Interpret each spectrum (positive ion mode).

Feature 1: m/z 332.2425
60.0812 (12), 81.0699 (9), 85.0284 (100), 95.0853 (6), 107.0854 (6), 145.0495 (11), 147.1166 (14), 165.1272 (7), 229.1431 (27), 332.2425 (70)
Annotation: CAR 10:0;O, C17H33NO5, [M+H]+; acylcarnitine by its class-specific fragments. RT 3.9 min.
Peaks: 60.0812: C3H10N+ | 81.0699: C6H9+ | 85.0284: C4H5O2+ | 95.0853: C7H11+ | 107.0854: C8H11+ | 145.0495: C6H9O4+ (loss of C11H25NO) | 147.1166: C11H15+ (loss of C6H19NO5) | 165.1272: C11H17O+ (loss of C6H17NO4) | 229.1431: C12H21O4+ (loss of C5H13NO) | 332.2425: precursor

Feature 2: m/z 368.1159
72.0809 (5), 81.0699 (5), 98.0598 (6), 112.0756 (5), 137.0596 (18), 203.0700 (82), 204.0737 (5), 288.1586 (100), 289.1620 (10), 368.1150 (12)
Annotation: Likely formula C17H21NO6S ([M+H]+, ion C17H22NO6S+). (p = 0.96). RT 3.9 min.
Peaks: 72.0809: C4H10N+ | 81.0699: C6H9+ | 98.0598: C5H8NO+ | 112.0756: C6H10NO+ | 137.0596: C8H9O2+ | 203.0700: C12H11O3+ (loss of C5H11NO3S) | 288.1586: C17H22NO3+ (loss of SO3) | 368.1150: precursor
Possible structures for C17H21NO6S [M+H]+ (probability): COc1cc(C=CC=CC(=O)N2CCCCC2)ccc1OS(=O)(=O)O (in silico), p=0.21 | not listed, p=0.79

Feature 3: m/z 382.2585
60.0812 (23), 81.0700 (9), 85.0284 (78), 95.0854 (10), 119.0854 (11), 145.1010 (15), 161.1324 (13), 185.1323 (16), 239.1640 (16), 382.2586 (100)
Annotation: Fragments are those of a acylcarnitine. Mass fits CAR 14:3;O, C21H35NO5, as [M+H]+. RT 3.9 min.
Peaks: 60.0812: C3H10N+ | 81.0700: C6H9+ | 85.0284: C4H5O2+ | 95.0854: C7H11+ | 119.0854: C9H11+ | 145.1010: C11H13+ | 161.1324: C12H17+ | 185.1323: C14H17+ (loss of C7H19NO5) | 239.1640: C14H23O3+ (loss of C7H13NO2) | 382.2586: precursor

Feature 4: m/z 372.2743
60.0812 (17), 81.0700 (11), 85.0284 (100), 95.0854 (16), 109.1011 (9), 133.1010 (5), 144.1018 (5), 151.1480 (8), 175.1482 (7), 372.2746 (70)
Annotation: acylcarnitine; CAR 13:1;O; C20H37NO5; [M+H]+. RT 3.9 min.
Peaks: 60.0812: C3H10N+ | 81.0700: C6H9+ | 85.0284: C4H5O2+ | 95.0854: C7H11+ | 109.1011: C8H13+ | 133.1010: C10H13+ | 144.1018: C7H14NO2+ | 151.1480: C11H19+ | 175.1482: C13H19+ (loss of C7H19NO5) | 372.2746: precursor

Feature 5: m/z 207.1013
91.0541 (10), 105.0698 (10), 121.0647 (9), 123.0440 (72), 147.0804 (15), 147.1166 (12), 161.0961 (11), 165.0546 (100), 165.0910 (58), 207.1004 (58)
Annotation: The ion is C12H15O3+. (p = 1.00). RT 3.9 min.
Peaks: 91.0541: C7H7+ (loss of C5H8O3) | 105.0698: C8H9+ (loss of C4H6O3) | 121.0647: C8H9O+ (loss of C4H6O2) | 123.0440: C7H7O2+ (loss of C5H8O) | 147.0804: C10H11O+ (loss of C2H4O2) | 161.0961: C11H13O+ (loss of CH2O2) | 165.0546: C9H9O3+ (loss of C3H6) | 165.0910: C10H13O2+ (loss of C2H2O) | 207.1004: precursor

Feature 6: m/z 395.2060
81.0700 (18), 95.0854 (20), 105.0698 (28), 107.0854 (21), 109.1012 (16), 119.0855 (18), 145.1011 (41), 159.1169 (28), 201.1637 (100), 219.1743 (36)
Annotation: Tentative composition C21H31O7+. (p = 0.81). RT 3.9 min.
Peaks: 81.0700: C6H9+ | 95.0854: C7H11+ | 105.0698: C8H9+ | 107.0854: C8H11+ | 109.1012: C8H13+ | 119.0855: C9H11+ | 145.1011: C11H13+ | 159.1169: C12H15+ | 201.1637: C15H21+ (loss of C6H10O7) | 219.1743: C15H23O+ (loss of C6H8O6)

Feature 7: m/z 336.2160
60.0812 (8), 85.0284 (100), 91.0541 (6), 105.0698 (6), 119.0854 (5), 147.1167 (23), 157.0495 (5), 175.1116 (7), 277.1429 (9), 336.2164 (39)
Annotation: The ion is C19H30NO4+. (p = 1.00). RT 4.0 min.
Peaks: 60.0812: C3H10N+ | 85.0284: C4H5O2+ | 91.0541: C7H7+ | 105.0698: C8H9+ | 119.0854: C9H11+ | 147.1167: C11H15+ (loss of C8H15NO4) | 157.0495: C7H9O4+ (loss of C12H21N) | 175.1116: C12H15O+ (loss of C7H15NO3) | 277.1429: C16H21O4+ (loss of C3H9N) | 336.2164: precursor

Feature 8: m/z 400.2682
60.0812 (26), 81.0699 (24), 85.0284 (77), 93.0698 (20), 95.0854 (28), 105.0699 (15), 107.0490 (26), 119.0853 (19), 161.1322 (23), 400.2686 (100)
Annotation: acylcarnitine; CAR 14:2;O2; C21H37NO6; [M+H]+. RT 4.0 min.
Peaks: 60.0812: C3H10N+ | 81.0699: C6H9+ | 85.0284: C4H5O2+ | 93.0698: C7H9+ | 95.0854: C7H11+ | 105.0699: C8H9+ | 107.0490: C7H7O+ | 119.0853: C9H11+ | 161.1322: C12H17+ | 400.2686: precursor

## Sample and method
Organism: Homo sapiens
Mass spectrometer: Q Exactive
Sample metadata: material: urine; clinical group: no diabetes, overweight; method: C18 RP-UHPLC, positive mode, Q Exactive
Data set: IIN - Seed Urine Data
